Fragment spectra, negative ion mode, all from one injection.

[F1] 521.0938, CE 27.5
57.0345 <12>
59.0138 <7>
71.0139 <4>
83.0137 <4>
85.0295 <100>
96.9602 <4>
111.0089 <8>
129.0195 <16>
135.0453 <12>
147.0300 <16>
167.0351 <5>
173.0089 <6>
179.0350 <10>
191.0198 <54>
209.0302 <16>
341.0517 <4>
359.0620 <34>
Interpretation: Likely formula C23H22O14 ([M-H]-, ion C23H21O14-). Estimated probability 1.00.
Annotated peaks: 359.0620 = C14H15O11- | 209.0302 = C6H9O8- | 191.0198 = C6H7O7- | 179.0350 = C9H7O4- | 173.0089 = C6H5O6- | 167.0351 = C8H7O4- | 147.0300 = C5H7O5- | 135.0453 = C8H7O2- | 129.0195 = C5H5O4- | 111.0089 = C5H3O3- | 85.0295 = C4H5O2- | 59.0138 = C2H3O2- | 57.0345 = C3H5O-

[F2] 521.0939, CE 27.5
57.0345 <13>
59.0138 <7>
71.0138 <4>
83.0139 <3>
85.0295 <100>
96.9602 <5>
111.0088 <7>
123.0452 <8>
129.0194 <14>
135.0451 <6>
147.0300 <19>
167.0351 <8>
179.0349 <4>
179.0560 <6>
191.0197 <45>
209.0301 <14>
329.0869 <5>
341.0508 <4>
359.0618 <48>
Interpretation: Likely formula C23H22O14 ([M-H]-, ion C23H21O14-). Estimated probability 1.00.
Annotated peaks: 359.0618 = C14H15O11- | 209.0301 = C6H9O8- | 191.0197 = C6H7O7- | 179.0560 = C6H11O6- | 179.0349 = C9H7O4- | 167.0351 = C8H7O4- | 147.0300 = C5H7O5- | 135.0451 = C8H7O2- | 129.0194 = C5H5O4- | 123.0452 = C7H7O2- | 111.0088 = C5H3O3- | 85.0295 = C4H5O2- | 59.0138 = C2H3O2- | 57.0345 = C3H5O-

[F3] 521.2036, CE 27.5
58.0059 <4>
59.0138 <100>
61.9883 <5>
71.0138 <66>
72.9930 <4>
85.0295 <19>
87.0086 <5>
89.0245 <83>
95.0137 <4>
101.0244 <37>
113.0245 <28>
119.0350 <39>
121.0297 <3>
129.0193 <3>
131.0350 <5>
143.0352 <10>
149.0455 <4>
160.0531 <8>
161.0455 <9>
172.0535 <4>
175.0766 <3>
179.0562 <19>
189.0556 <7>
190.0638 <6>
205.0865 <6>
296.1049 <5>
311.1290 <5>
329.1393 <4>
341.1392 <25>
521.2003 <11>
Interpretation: Likely formula C26H34O11 ([M-H]-, ion C26H33O11-). Estimated probability 1.00.
Annotated peaks: 521.2003 = precursor | 341.1392 = C20H21O5- | 311.1290 = C19H19O4- | 205.0865 = C12H13O3- | 189.0556 = C11H9O3- | 179.0562 = C6H11O6- | 161.0455 = C6H9O5- | 143.0352 = C6H7O4- | 131.0350 = C5H7O4- | 119.0350 = C4H7O4- | 113.0245 = C5H5O3- | 101.0244 = C4H5O3- | 89.0245 = C3H5O3- | 87.0086 = C3H3O3- | 85.0295 = C4H5O2- | 71.0138 = C3H3O2- | 59.0138 = C2H3O2-

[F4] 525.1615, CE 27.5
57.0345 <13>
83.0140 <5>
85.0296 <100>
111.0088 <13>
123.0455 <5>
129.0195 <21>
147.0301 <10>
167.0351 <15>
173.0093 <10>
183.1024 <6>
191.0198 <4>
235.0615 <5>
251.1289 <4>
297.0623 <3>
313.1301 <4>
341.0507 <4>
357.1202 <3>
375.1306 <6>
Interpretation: Likely formula C24H30O13 ([M-H]-, ion C24H29O13-). Estimated probability 1.00.
Annotated peaks: 375.1306 = C16H23O10- | 235.0615 = C12H11O5- | 191.0198 = C6H7O7- | 183.1024 = C10H15O3- | 173.0093 = C6H5O6- | 167.0351 = C8H7O4- | 147.0301 = C5H7O5- | 129.0195 = C5H5O4- | 123.0455 = C7H7O2- | 111.0088 = C5H3O3- | 85.0296 = C4H5O2- | 83.0140 = C4H3O2- | 57.0345 = C3H5O-

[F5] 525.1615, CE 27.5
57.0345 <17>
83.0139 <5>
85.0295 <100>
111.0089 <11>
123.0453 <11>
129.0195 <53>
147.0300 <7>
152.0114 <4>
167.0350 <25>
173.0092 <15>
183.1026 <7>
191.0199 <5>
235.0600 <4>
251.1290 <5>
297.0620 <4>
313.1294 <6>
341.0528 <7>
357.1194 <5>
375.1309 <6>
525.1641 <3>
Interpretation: Likely formula C24H30O13 ([M-H]-, ion C24H29O13-). Estimated probability 1.00.
Annotated peaks: 525.1641 = precursor | 375.1309 = C16H23O10- | 357.1194 = C16H21O9- | 341.0528 = C14H13O10- | 313.1294 = C15H21O7- | 297.0620 = C13H13O8- | 251.1290 = C14H19O4- | 191.0199 = C6H7O7- | 183.1026 = C10H15O3- | 173.0092 = C6H5O6- | 167.0350 = C8H7O4- | 147.0300 = C5H7O5- | 129.0195 = C5H5O4- | 123.0453 = C7H7O2- | 111.0089 = C5H3O3- | 85.0295 = C4H5O2- | 83.0139 = C4H3O2- | 57.0345 = C3H5O-

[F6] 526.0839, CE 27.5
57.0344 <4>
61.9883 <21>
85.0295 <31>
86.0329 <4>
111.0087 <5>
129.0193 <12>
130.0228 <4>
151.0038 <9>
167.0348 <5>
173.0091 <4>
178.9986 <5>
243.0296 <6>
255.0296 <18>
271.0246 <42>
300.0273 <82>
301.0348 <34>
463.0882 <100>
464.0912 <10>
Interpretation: No confident match or formula.

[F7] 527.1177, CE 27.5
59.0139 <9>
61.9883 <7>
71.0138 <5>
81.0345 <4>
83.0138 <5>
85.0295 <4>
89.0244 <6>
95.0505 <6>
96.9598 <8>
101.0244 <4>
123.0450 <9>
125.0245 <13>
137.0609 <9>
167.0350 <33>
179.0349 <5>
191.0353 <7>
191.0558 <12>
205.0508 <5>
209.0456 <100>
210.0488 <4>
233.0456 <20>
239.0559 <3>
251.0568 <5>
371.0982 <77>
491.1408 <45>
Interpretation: Ion formula C20H28ClO14-; adduct and structure open. Estimated probability 0.91.
Annotated peaks: 491.1408 = C20H27O14- | 371.0982 = C16H19O10- | 251.0568 = C12H11O6- | 233.0456 = C12H9O5- | 209.0456 = C10H9O5- | 205.0508 = C11H9O4- | 191.0558 = C7H11O6- | 191.0353 = C10H7O4- | 179.0349 = C9H7O4- | 167.0350 = C8H7O4- | 137.0609 = C8H9O2- | 125.0245 = C6H5O3- | 123.0450 = C7H7O2- | 101.0244 = C4H5O3- | 95.0505 = C6H7O- | 89.0244 = C3H5O3- | 85.0295 = C4H5O2- | 83.0138 = C4H3O2- | 71.0138 = C3H3O2- | 59.0139 = C2H3O2-

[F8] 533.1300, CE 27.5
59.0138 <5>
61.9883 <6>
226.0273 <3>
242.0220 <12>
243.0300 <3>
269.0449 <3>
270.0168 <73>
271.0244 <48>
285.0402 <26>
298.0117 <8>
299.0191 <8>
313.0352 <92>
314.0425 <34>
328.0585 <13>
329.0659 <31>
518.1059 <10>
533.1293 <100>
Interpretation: Likely formula C25H26O13 ([M-H]-, ion C25H25O13-). Estimated probability 0.97.
Annotated peaks: 533.1293 = precursor | 313.0352 = C16H9O7- | 285.0402 = C15H9O6- | 59.0138 = C2H3O2-

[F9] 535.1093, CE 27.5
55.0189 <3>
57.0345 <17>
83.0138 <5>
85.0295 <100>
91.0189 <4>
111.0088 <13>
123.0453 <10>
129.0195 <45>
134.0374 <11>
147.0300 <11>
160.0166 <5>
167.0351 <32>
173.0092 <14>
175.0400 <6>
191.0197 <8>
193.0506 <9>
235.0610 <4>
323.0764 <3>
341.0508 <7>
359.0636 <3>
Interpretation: Likely formula C24H24O14 ([M-H]-, ion C24H23O14-). Estimated probability 0.98.
Ranked candidates for C24H24O14 [M-H]-: COc1cc(C=CC(=O)OC(C(=O)O)C(O)C(O)C(OC(=O)c2ccc(O)c(OC)c2)C(=O)O)ccc1O (in silico) (0.06) | COc1cc(C=CC(=O)OC(C(O)C(=O)O)C(O)C(OC(=O)c2ccc(O)c(OC)c2)C(=O)O)ccc1O (in silico) (0.03) | COc1cc(C=CC(=O)OC(C(=O)O)C(O)C(OC(=O)c2ccc(O)c(OC)c2)C(O)C(=O)O)ccc1O (in silico) (0.03) | not listed (0.88)
Annotated peaks: 193.0506 = C10H9O4- | 191.0197 = C6H7O7- | 175.0400 = C10H7O3- | 173.0092 = C6H5O6- | 167.0351 = C8H7O4- | 147.0300 = C5H7O5- | 134.0374 = C8H6O2-• | 129.0195 = C5H5O4- | 123.0453 = C7H7O2- | 111.0088 = C5H3O3- | 85.0295 = C4H5O2- | 83.0138 = C4H3O2- | 57.0345 = C3H5O-

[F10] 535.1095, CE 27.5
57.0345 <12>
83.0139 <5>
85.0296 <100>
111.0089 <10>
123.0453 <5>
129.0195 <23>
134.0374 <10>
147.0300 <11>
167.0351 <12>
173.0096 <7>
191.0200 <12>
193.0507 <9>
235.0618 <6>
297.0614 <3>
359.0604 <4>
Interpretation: Likely formula C24H24O14 ([M-H]-, ion C24H23O14-). Estimated probability 0.98.
Ranked candidates for C24H24O14 [M-H]-: COc1cc(C=CC(=O)OC(C(=O)O)C(O)C(O)C(OC(=O)c2ccc(O)c(OC)c2)C(=O)O)ccc1O (in silico) (0.06) | COc1cc(C=CC(=O)OC(C(O)C(=O)O)C(O)C(OC(=O)c2ccc(O)c(OC)c2)C(=O)O)ccc1O (in silico) (0.03) | COc1cc(C=CC(=O)OC(C(=O)O)C(O)C(OC(=O)c2ccc(O)c(OC)c2)C(O)C(=O)O)ccc1O (in silico) (0.03) | not listed (0.88)
Annotated peaks: 235.0618 = C12H11O5- | 193.0507 = C10H9O4- | 191.0200 = C6H7O7- | 173.0096 = C6H5O6- | 167.0351 = C8H7O4- | 147.0300 = C5H7O5- | 134.0374 = C8H6O2-• | 129.0195 = C5H5O4- | 123.0453 = C7H7O2- | 111.0089 = C5H3O3- | 85.0296 = C4H5O2- | 83.0139 = C4H3O2- | 57.0345 = C3H5O-

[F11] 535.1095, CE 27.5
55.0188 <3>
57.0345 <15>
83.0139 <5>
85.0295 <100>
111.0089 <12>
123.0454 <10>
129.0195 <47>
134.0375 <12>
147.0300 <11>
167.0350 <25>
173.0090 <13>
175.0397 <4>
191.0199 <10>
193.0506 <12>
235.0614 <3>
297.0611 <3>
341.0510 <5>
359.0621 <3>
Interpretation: Likely formula C24H24O14 ([M-H]-, ion C24H23O14-). Estimated probability 0.98.
Ranked candidates for C24H24O14 [M-H]-: COc1cc(C=CC(=O)OC(C(=O)O)C(O)C(O)C(OC(=O)c2ccc(O)c(OC)c2)C(=O)O)ccc1O (in silico) (0.06) | COc1cc(C=CC(=O)OC(C(O)C(=O)O)C(O)C(OC(=O)c2ccc(O)c(OC)c2)C(=O)O)ccc1O (in silico) (0.03) | COc1cc(C=CC(=O)OC(C(=O)O)C(O)C(OC(=O)c2ccc(O)c(OC)c2)C(O)C(=O)O)ccc1O (in silico) (0.03) | not listed (0.88)
Annotated peaks: 193.0506 = C10H9O4- | 191.0199 = C6H7O7- | 173.0090 = C6H5O6- | 167.0350 = C8H7O4- | 147.0300 = C5H7O5- | 134.0375 = C8H6O2-• | 129.0195 = C5H5O4- | 123.0454 = C7H7O2- | 111.0089 = C5H3O3- | 85.0295 = C4H5O2- | 83.0139 = C4H3O2- | 57.0345 = C3H5O-

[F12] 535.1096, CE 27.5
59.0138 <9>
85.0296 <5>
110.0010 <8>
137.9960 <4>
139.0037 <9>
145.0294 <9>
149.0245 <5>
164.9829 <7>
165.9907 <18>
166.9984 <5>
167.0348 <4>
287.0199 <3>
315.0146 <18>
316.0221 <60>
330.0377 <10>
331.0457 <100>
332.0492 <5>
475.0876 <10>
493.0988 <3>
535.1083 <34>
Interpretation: Likely formula C24H24O14 ([M-H]-, ion C24H23O14-). Estimated probability 0.96.
Annotated peaks: 535.1083 = precursor | 331.0457 = C16H11O8- | 167.0348 = C8H7O4- | 149.0245 = C8H5O3- | 145.0294 = C9H5O2- | 85.0296 = C4H5O2- | 59.0138 = C2H3O2-

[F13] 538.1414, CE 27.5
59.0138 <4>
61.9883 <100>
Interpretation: No annotation.

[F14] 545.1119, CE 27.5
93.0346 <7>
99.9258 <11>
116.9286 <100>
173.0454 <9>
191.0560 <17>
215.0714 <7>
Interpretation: Not annotated.

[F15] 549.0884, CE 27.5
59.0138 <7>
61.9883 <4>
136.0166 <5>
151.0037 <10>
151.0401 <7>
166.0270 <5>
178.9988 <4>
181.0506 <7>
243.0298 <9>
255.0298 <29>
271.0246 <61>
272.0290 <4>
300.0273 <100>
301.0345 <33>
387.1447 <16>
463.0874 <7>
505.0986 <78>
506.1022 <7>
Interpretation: Likely formula C24H22O15 ([M-H]-, ion C24H21O15-). Estimated probability 0.98.
Ranked candidates for C24H22O15 [M-H]-: Quercetin 3-O-malonylglucoside, O=C(O)CC(=O)OCC1OC(Oc2c(-c3ccc(O)c(O)c3)oc3cc(O)cc(O)c3c2=O)C(O)C(O)C1O (0.30) | O=C(O)CC(=O)OC1C(Oc2c(-c3ccc(O)c(O)c3)oc3cc(O)cc(O)c3c2=O)OC(CO)C(O)C1O (0.08) | O=C(O)CC(=O)OC1C(O)C(CO)OC(Oc2c(-c3ccc(O)c(O)c3)oc3cc(O)cc(O)c3c2=O)C1O (0.06) | not listed (0.56)
Annotated peaks: 505.0986 = C23H21O13- | 300.0273 = C15H8O7-• | 243.0298 = C13H7O5- | 181.0506 = C9H9O4- | 151.0401 = C8H7O3- | 59.0138 = C2H3O2-

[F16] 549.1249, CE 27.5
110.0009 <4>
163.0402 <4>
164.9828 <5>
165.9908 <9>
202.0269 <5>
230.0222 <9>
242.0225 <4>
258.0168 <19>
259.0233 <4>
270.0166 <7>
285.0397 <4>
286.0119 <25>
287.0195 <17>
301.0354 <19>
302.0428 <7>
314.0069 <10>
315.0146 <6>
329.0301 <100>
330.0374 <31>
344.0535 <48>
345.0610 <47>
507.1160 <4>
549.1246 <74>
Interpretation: Likely formula C25H26O14 ([M-H]-, ion C25H25O14-). Estimated probability 0.99.
Annotated peaks: 549.1246 = precursor | 344.0535 = C17H12O8-• | 329.0301 = C16H9O8- | 301.0354 = C15H9O7- | 163.0402 = C9H7O3-

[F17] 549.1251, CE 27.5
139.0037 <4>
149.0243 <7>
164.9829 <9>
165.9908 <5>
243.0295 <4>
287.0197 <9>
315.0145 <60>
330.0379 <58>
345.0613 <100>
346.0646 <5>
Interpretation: Likely formula C25H26O14 ([M-H]-, ion C25H25O14-). Estimated probability 1.00.
Annotated peaks: 345.0613 = C17H13O8- | 330.0379 = C16H10O8-• | 149.0243 = C8H5O3-

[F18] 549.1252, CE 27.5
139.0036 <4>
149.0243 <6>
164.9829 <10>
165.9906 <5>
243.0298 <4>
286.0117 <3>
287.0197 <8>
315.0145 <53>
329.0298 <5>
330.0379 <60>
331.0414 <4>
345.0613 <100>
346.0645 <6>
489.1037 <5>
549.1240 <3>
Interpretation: Likely formula C25H26O14 ([M-H]-, ion C25H25O14-). Estimated probability 1.00.
Annotated peaks: 549.1240 = precursor | 489.1037 = C23H21O12- | 345.0613 = C17H13O8- | 330.0379 = C16H10O8-• | 243.0298 = C13H7O5- | 149.0243 = C8H5O3-

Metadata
Species named by the depositors: Zanthoxylum armatum
MS platform: Q Exactive
Study: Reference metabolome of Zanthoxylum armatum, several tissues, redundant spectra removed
